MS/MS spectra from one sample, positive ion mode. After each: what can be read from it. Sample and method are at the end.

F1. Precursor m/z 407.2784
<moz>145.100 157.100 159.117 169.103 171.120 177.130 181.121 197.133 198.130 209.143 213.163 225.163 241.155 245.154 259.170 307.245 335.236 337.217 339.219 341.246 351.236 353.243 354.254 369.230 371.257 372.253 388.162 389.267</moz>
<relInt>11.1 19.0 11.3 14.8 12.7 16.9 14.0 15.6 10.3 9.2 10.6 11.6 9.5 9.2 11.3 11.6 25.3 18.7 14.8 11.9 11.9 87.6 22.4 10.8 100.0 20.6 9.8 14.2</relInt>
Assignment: The ion is C24H39O5+. Class: Steroids and steroid derivatives. (p = 1.00). Retention time: 4.2 min.

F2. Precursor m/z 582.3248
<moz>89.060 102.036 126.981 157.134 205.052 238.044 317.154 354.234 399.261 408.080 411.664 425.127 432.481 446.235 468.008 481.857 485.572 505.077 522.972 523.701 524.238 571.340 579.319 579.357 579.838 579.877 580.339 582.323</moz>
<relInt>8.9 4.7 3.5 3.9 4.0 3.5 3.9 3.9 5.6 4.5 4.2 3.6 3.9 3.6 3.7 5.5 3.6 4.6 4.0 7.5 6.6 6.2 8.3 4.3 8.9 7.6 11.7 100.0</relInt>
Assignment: Not annotated. Retention time: 4.0 min.

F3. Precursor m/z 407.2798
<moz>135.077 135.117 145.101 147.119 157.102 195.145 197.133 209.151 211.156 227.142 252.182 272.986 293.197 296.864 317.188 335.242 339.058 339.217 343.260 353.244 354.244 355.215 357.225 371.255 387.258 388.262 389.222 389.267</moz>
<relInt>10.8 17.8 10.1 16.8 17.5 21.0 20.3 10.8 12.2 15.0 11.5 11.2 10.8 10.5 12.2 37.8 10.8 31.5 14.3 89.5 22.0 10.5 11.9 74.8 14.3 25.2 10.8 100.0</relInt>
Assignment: The ion is C24H39O5+. Class: Steroids and steroid derivatives. (p = 0.99). Retention time: 4.8 min.

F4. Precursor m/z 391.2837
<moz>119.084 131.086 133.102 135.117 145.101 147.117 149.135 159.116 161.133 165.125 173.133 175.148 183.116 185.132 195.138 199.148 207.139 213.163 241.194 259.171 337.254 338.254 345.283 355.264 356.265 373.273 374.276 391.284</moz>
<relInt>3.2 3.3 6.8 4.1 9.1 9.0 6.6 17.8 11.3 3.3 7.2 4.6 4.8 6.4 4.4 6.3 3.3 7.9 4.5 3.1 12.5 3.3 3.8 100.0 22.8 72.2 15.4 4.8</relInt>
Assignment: The ion is C24H39O4+. Class: Steroids and steroid derivatives. (p = 1.00). Retention time: 5.0 min.

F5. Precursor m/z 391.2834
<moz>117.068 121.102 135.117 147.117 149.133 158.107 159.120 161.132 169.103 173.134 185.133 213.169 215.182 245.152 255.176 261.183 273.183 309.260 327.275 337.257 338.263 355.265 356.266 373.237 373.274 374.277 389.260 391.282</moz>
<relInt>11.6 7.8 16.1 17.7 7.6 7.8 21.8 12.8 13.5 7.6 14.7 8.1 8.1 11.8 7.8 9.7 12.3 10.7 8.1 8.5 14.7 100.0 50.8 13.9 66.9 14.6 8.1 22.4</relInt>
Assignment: The ion is C24H39O4+. Class: Steroids and steroid derivatives. (p = 1.00). Retention time: 4.8 min.

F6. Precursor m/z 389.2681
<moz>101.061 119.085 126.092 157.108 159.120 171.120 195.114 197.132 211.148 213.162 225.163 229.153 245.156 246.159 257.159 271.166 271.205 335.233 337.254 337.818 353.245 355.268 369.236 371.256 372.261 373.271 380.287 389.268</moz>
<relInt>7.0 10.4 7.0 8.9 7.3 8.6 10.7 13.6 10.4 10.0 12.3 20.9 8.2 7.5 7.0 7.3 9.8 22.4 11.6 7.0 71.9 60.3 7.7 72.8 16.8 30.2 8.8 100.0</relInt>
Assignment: The ion is C24H37O4+. Class: Steroids and steroid derivatives. (p = 0.98). Retention time: 4.9 min.
Candidates, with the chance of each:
3,12-Diketocholanic acid, CC(CCC(=O)O)C1CCC2C3CCC4CC(=O)CCC4(C)C3CC(=O)C12C as [M+H]+: 0.22
CC(CCC(=O)O)C1CCC2C3C(O)CC4CC(O)C=CC4(C)C3CC(O)C12C as [M+H-H2O]+: 0.04
none of these: 0.74

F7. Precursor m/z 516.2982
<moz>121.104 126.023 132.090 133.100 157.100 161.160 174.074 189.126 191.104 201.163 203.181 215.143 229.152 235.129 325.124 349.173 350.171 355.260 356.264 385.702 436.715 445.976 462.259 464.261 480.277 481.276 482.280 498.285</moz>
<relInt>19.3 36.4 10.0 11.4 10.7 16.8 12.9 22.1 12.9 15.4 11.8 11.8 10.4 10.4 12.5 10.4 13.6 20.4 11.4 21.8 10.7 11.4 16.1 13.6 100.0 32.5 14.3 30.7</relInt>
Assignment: The ion is C26H46NO7S+. (p = 0.95). Retention time: 4.0 min.
Candidates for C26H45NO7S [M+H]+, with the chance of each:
CC(CCC(=O)NCCS(=O)(=O)O)C1CCC2C3(O)CCC4CC(O)CCC4(C)C3CC(O)C12C: 0.07
taurohyocholic acid, CC(CCC(=O)NCCS(=O)(=O)O)C1CCC2C3C(O)C(O)C4CC(O)CCC4(C)C3CCC12C: 0.07
none of these: 0.86

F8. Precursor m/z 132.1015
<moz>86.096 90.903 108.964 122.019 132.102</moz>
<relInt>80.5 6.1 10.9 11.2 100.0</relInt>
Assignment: Likely formula C6H13NO2 ([M+H]+, ion C6H14NO2+). Class: Carboxylic acids and derivatives. (p = 0.96). Retention time: 4.2 min.
Candidates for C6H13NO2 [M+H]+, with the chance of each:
Isoleucine, CCC(C)C(N)C(=O)O: 0.30
Leucine, CC(C)CC(N)C(=O)O: 0.04
none of these: 0.66

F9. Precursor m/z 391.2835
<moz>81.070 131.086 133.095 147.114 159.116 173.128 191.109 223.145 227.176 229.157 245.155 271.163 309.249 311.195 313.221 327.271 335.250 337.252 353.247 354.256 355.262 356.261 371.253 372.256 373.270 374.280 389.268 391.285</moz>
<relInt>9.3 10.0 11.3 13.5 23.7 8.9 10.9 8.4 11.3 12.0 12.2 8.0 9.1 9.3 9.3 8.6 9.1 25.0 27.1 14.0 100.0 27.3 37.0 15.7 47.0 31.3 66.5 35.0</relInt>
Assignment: The ion is C24H39O4+. Class: Steroids and steroid derivatives. (p = 1.00). Retention time: 4.8 min.

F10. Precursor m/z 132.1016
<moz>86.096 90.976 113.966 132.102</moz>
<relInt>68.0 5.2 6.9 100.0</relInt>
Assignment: Likely formula C6H13NO2 ([M+H]+, ion C6H14NO2+). Class: Carboxylic acids and derivatives. (p = 0.93). Retention time: 4.2 min.
Candidates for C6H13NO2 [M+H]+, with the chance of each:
Isoleucine, CCC(C)C(N)C(=O)O: 0.30
Leucine, CC(C)CC(N)C(=O)O: 0.04
none of these: 0.66

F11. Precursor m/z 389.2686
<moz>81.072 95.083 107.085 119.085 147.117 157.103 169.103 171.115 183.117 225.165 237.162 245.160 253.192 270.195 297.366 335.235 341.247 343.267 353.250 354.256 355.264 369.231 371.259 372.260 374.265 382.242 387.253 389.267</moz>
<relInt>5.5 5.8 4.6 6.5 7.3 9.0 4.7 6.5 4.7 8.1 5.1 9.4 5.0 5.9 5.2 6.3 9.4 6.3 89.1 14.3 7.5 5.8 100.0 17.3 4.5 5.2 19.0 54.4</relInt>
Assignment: The ion is C24H37O4+. Class: Steroids and steroid derivatives. (p = 1.00). Retention time: 4.2 min.

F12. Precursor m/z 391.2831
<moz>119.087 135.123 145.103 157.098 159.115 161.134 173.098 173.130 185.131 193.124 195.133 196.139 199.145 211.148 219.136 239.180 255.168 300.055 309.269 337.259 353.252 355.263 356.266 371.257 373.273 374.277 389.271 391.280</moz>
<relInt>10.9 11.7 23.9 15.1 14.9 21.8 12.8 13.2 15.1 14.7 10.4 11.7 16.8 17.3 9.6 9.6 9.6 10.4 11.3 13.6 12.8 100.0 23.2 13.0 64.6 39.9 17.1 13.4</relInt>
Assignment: The ion is C24H39O4+. Class: Steroids and steroid derivatives. (p = 0.99). Retention time: 5.0 min.
Candidates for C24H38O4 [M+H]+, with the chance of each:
7alpha-hydroxy-3-oxo-5beta-cholan-24-oate, CC(CCC(=O)O)C1CCC2C3C(O)CC4CC(=O)CCC4(C)C3CCC12C: 0.16
3beta-Hydroxy-11-oxo-5beta-cholan-24-oic Acid, CC(CCC(=O)O)C1CCC2C3CCC4CC(O)CCC4(C)C3C(=O)CC12C: 0.03
none of these: 0.81

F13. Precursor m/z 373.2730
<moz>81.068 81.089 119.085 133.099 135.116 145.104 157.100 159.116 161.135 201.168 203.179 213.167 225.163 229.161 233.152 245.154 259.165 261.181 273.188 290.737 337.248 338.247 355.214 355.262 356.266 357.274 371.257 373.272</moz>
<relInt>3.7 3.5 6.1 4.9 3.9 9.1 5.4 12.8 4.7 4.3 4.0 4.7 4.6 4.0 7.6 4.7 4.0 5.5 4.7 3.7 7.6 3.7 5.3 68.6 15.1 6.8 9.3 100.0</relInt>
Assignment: The ion is C24H37O3+. Class: Steroids and steroid derivatives. (p = 0.97). Retention time: 4.8 min.

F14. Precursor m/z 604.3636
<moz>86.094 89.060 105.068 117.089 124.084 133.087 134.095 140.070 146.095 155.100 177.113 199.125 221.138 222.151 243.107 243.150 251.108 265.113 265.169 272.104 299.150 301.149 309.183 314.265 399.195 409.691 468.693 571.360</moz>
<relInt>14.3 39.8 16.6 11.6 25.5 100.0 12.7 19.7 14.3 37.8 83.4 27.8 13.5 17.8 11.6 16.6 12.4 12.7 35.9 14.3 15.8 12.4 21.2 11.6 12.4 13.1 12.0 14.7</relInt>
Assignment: No annotation. Retention time: 4.1 min.

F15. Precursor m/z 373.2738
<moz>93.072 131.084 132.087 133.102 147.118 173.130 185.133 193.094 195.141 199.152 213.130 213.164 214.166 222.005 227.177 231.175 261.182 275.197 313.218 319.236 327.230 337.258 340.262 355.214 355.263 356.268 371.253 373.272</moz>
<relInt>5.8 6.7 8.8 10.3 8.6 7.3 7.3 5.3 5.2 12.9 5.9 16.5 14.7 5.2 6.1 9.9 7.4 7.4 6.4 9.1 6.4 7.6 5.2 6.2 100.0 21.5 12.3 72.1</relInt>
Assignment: The ion is C24H37O3+. Class: Steroids and steroid derivatives. (p = 0.97). Retention time: 4.4 min.

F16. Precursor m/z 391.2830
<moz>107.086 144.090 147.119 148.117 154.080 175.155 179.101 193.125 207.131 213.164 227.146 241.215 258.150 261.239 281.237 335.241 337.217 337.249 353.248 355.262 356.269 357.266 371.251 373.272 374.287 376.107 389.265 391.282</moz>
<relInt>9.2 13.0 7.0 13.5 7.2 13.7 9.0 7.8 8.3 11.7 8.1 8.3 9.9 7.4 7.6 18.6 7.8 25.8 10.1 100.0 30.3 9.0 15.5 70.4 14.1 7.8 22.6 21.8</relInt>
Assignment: The ion is C24H39O4+. (p = 1.00). Retention time: 4.8 min.

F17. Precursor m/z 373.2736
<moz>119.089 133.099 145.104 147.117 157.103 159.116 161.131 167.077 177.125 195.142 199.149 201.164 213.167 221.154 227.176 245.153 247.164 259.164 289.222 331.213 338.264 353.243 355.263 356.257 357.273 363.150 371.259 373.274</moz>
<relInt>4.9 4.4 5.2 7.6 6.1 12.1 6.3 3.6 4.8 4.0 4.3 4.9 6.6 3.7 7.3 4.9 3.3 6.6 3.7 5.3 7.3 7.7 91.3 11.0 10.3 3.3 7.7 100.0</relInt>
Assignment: The ion is C24H37O3+. Class: Steroids and steroid derivatives. (p = 0.93). Retention time: 4.8 min.

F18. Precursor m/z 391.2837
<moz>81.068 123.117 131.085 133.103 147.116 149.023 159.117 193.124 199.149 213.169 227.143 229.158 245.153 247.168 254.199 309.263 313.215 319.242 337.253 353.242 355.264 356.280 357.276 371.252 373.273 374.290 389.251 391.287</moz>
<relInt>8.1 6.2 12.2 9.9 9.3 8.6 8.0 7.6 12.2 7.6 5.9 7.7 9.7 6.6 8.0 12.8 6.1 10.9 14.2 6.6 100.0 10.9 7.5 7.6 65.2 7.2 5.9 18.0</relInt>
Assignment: The ion is C24H39O4+. Class: Steroids and steroid derivatives. (p = 1.00). Retention time: 4.8 min.

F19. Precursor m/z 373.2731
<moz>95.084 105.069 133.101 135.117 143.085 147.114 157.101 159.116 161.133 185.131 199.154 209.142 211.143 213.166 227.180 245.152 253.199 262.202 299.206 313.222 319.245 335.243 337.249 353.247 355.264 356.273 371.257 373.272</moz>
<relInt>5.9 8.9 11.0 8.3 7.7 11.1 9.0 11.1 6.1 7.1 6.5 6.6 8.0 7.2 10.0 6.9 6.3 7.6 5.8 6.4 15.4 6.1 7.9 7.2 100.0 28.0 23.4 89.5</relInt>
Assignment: The ion is C24H37O3+. Class: Steroids and steroid derivatives. (p = 1.00). Retention time: 4.8 min.

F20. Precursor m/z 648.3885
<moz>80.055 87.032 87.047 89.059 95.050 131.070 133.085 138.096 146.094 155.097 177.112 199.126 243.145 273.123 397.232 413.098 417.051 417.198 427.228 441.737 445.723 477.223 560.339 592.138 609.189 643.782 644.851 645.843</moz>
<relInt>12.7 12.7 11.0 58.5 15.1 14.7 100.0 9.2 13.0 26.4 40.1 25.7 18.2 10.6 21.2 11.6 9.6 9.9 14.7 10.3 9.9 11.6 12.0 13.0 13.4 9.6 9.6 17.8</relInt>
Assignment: Unknown. Retention time: 4.2 min.

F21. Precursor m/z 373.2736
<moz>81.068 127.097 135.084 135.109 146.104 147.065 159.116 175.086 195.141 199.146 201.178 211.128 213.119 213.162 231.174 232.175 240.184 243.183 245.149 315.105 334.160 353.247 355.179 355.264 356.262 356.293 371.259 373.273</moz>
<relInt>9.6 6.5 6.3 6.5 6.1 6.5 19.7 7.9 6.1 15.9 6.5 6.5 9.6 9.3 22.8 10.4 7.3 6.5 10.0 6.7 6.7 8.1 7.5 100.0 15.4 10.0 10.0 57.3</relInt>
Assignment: The ion is C24H37O3+. Class: Steroids and steroid derivatives. (p = 0.93). Retention time: 4.4 min.

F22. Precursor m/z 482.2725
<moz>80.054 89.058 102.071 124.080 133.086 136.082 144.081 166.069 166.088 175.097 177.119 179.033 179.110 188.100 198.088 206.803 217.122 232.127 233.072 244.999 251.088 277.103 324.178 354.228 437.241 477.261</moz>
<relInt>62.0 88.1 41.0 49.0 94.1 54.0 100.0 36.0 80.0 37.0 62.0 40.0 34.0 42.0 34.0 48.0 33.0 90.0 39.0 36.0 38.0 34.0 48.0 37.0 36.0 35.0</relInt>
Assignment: Unknown. Retention time: 4.3 min.

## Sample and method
Species: Mus musculus
MS platform: maXis
Preparation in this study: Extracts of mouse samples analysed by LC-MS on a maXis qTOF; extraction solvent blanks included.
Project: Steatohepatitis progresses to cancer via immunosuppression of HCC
